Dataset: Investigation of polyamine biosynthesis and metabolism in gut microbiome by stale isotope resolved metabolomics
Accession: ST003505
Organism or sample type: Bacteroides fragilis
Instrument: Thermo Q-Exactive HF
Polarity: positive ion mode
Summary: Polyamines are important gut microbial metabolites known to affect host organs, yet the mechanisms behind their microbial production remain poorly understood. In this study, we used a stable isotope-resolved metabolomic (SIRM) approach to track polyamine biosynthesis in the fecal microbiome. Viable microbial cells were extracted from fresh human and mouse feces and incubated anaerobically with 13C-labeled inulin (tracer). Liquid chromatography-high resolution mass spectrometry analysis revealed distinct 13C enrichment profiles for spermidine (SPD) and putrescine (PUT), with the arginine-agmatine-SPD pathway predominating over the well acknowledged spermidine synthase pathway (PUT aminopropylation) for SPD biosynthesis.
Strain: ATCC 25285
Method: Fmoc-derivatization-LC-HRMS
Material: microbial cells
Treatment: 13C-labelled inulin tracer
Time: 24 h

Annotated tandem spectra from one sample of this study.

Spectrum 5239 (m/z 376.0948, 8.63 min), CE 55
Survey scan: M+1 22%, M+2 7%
304.8693 | 8.9,
291.0540 | 21.4,
274.0474 | 9.9,
273.0435 | 91.7,
271.0283 | 8.8,
259.0642 | 26.3 (C17H9NO2+•),
255.0332 | 45.3,
242.0570 | 7.8,
241.0537 | 100.0,
223.0431 | 20.6,
179.0859 | 17.8 (C14H11+),
178.0778 | 9.0,
102.0918 | 14.3 (C5H12NO+),
56.9656 | 10.7
-> C20H19KNO4+; most likely C20H19NO4 as [M+K]+. No structure assigned. Another ion of the same compound would help confirm this. Confidence 0.92.

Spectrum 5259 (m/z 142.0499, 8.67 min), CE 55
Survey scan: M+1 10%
138.0343 | 12.3,
132.0239 | 7.7,
131.9747 | 6.1,
120.0237 | 13.8,
115.0545 | 3.2,
114.0553 | 49.0 (C5H8NO2+ (CO lost)),
113.9640 | 11.8,
97.0083 | 13.4,
90.9483 | 8.1,
78.9978 | 4.1,
72.9378 | 17.7,
70.0659 | 100.0 (C4H8N+ (C2O3 lost)),
60.8906 | 4.1,
56.9431 | 8.5
-> Ion formula C6H8NO3+; adduct and structure open. Confidence 0.99.
Structure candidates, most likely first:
  pyrrolidine-1,2-dicarboxylic acid, O=C(O)C1CCCN1C(=O)O as [M+H-H2O]+, p=19%
  5,6,7,7a-tetrahydropyrrolo[1,2-c][1,3]oxazole-1,3-dione, O=C1OC(=O)N2CCCC12 as [M+H]+, p=5%
  other, p=76%

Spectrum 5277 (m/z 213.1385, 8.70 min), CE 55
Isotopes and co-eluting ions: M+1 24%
213.1388 | 38.8 (C14H17N2+ precursor),
179.0857 | 2.2,
178.0779 | 13.3,
177.0698 | 1.3,
139.0866 | 1.6,
135.0920 | 4.3 (C8H11N2+ (C6H6 lost)),
123.0876 | 3.4,
122.0841 | 100.0 (C7H10N2+•),
121.0763 | 5.3 (C7H9N2+ (C7H8 lost)),
100.0399 | 3.5,
91.0549 | 2.7,
80.0503 | 1.4,
70.0659 | 3.7,
69.0706 | 1.6
-> C14H17N2+; most likely C14H16N2 as [M+H]+. No structure assigned. Confidence 0.98.
Structure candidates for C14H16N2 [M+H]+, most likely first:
  3,5-dimethyl-2-(2-phenylethyl)pyrazine, Cc1cnc(CCc2ccccc2)c(C)n1, p=9%
  2,5-dimethyl-3-(2-phenylethyl)pyrazine, Cc1cnc(C)c(CCc2ccccc2)n1 (in silico), p=3%
  other, p=88%

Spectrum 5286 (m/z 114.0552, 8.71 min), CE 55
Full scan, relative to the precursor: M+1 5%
114.0553 | 10.2 (C5H8NO2+ precursor),
72.9379 | 1.6,
71.0692 | 2.2,
70.0659 | 100.0 (C4H8N+ (CO2 lost)),
68.0503 | 4.7 (C4H6N+ (CH2O2 lost))
-> Ion formula C5H8NO2+; adduct and structure open. May be an in-source fragment. Confidence 1.00.

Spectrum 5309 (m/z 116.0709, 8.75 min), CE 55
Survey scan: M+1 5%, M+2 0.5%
116.0710 | 10.6 (C5H10NO2+ precursor),
71.0692 | 3.0,
70.0659 | 100.0 (C4H8N+ pyrrolinium (proline/pyrrolidine immonium))
-> [M+H]+ of C5H9NO2: Proline, O=C(O)C1CCCN1. Confidence 0.92.
Structure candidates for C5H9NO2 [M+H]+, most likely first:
  Proline, O=C(O)C1CCCN1, p=92%
  other, p=8%

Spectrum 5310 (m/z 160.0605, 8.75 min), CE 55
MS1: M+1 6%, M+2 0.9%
116.0710 | 3.4,
114.0553 | 23.5 (C5H8NO2+ (CH2O2 lost)),
71.0693 | 1.4,
70.0659 | 100.0 (C4H8N+ (C2H2O4 lost))
-> C6H10NO4+; most likely C6H9NO4 as [M+H]+. No structure assigned. Likely class: Carboxylic acids and derivatives. Confidence 0.98.
Structure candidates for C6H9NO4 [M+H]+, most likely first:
  pyrrolidine-1,2-dicarboxylic acid, O=C(O)C1CCCN1C(=O)O, p=43%
  O=COC(=O)OC1CCCN1 (in silico), p=3%
  other, p=54%

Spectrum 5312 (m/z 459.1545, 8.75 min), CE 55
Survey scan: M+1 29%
191.0857 | 3.8,
180.0891 | 10.2,
179.0858 | 100.0 (C14H11+),
178.0779 | 53.8 (C14H10+•),
174.0552 | 9.3 (C10H8NO2+),
165.0701 | 5.8 (C13H9+),
150.0549 | 4.2 (C8H8NO2+),
148.0395 | 3.9,
146.0601 | 27.7 (C9H8NO+),
136.0759 | 10.9 (C8H10NO+),
132.0447 | 2.5,
120.0446 | 4.9 (C7H6NO+),
118.0656 | 12.8 (C8H8N+),
94.0657 | 7.5 (C6H8N+)
-> Ion formula C26H23N2O6+; adduct and structure open. Confidence 0.93.

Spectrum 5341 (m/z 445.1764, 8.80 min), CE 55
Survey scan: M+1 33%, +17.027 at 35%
302.0527 | 2.6,
180.0891 | 9.7,
179.0858 | 100.0 (C14H11+),
178.0779 | 52.4 (C14H10+•),
166.0864 | 5.8 (C9H12NO2+),
166.0737 | 1.5,
165.0701 | 15.1 (C13H9+),
161.1074 | 1.6,
157.0763 | 1.5,
136.9823 | 1.2,
130.0653 | 1.7,
121.0845 | 1.9,
120.0811 | 54.4 (C8H10N+),
103.0547 | 1.7
-> C26H25N2O5+; most likely C26H24N2O5 as [M+H]+. No structure assigned. Likely class: Carboxylic acids and derivatives. Confidence 0.99.
Structure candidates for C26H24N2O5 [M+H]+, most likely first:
  O=C(CNC(=O)OCC1c2ccccc2-c2ccccc21)NC(Cc1ccccc1)C(=O)O, p=44%
  O=C(O)CNC(=O)C(Cc1ccccc1)NC(=O)OCC1c2ccccc2-c2ccccc21, p=5%
  other, p=51%

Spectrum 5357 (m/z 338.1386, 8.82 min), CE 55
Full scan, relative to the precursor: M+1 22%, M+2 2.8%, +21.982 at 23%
304.8678 | 5.2,
206.8627 | 8.2,
180.0891 | 6.8,
179.0858 | 100.0 (C14H11+),
178.0780 | 61.8 (C14H10+•),
169.0515 | 2.8,
152.0258 | 3.0,
114.0553 | 10.5 (C5H8NO2+),
70.0659 | 34.4 (C4H8N+)
-> Ion formula C20H20NO4+; adduct and structure open. Likely class: Fluorenes. Confidence 1.00.

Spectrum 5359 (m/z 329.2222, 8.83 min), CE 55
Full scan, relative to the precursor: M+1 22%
311.3141 | 3.4,
298.3106 | 3.4,
247.1443 | 9.0 (C14H19N2O2+ (C6H10 lost)),
166.0694 | 3.6,
165.0660 | 100.0 (C8H9N2O2+),
148.0394 | 45.5 (C8H6NO2+),
122.0603 | 20.8 (C7H8NO+),
105.0340 | 8.8 (C7H5O+),
83.0862 | 8.2 (C6H11+),
79.0549 | 6.3 (C6H7+),
60.0452 | 3.6,
57.0707 | 4.6 (C4H9+),
56.0504 | 6.1 (C3H6N+),
55.0551 | 11.1 (C4H7+)
-> C20H29N2O2+; most likely C20H28N2O2 as [M+H]+. No structure assigned. Likely class: Benzene and substituted derivatives. Confidence 0.98.
Structure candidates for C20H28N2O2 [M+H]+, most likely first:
  4-N,4-N-dicyclohexylbenzene-1,4-dicarboxamide, NC(=O)c1ccc(C(=O)N(C2CCCCC2)C2CCCCC2)cc1, p=9%
  3-N,3-N-dicyclohexylbenzene-1,3-dicarboxamide, NC(=O)c1cccc(C(=O)N(C2CCCCC2)C2CCCCC2)c1, p=9%
  other, p=82%

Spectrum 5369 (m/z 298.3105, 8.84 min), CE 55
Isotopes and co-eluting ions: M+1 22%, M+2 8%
298.3109 | 34.8 (C19H40NO+ precursor),
280.3000 | 94.1,
257.0392 | 71.1,
165.0700 | 41.9,
109.1016 | 39.8 (C8H13+),
95.0861 | 91.9 (C7H11+),
83.0862 | 44.0 (C6H11+),
81.0706 | 100.0 (C6H9+),
71.0863 | 27.5 (C5H11+),
70.0659 | 73.2 (C4H8N+),
69.0706 | 75.6 (C5H9+),
67.0550 | 69.9 (C5H7+),
57.0707 | 52.0 (C4H9+),
55.0551 | 91.5 (C4H7+)
-> C19H40NO+; most likely C19H39NO as [M+H]+. No structure assigned. Confidence 0.93.

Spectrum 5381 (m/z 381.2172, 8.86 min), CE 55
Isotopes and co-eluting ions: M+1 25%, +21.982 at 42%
304.8759 | 2.2,
185.1283 | 1.6,
180.0890 | 7.6,
179.0857 | 100.0 (C14H11+),
178.0778 | 46.1 (C14H10+•),
159.1494 | 1.5,
142.1227 | 3.7,
129.1025 | 20.8 (C6H13N2O+),
112.0760 | 9.6 (C6H10NO+),
86.0970 | 30.8 (C5H12N+),
86.0607 | 1.6,
74.0607 | 2.1,
69.0706 | 6.3 (C5H9+),
57.0343 | 1.9
-> C23H29N2O3+; most likely C23H28N2O3 as [M+H]+. No structure assigned. Likely class: Fluorenes. Confidence 0.94.
Structure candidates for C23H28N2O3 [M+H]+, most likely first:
  CCC(=O)NCCCCCNC(=O)OCC1c2ccccc2-c2ccccc21 (in silico), p=21%
  other, p=79%
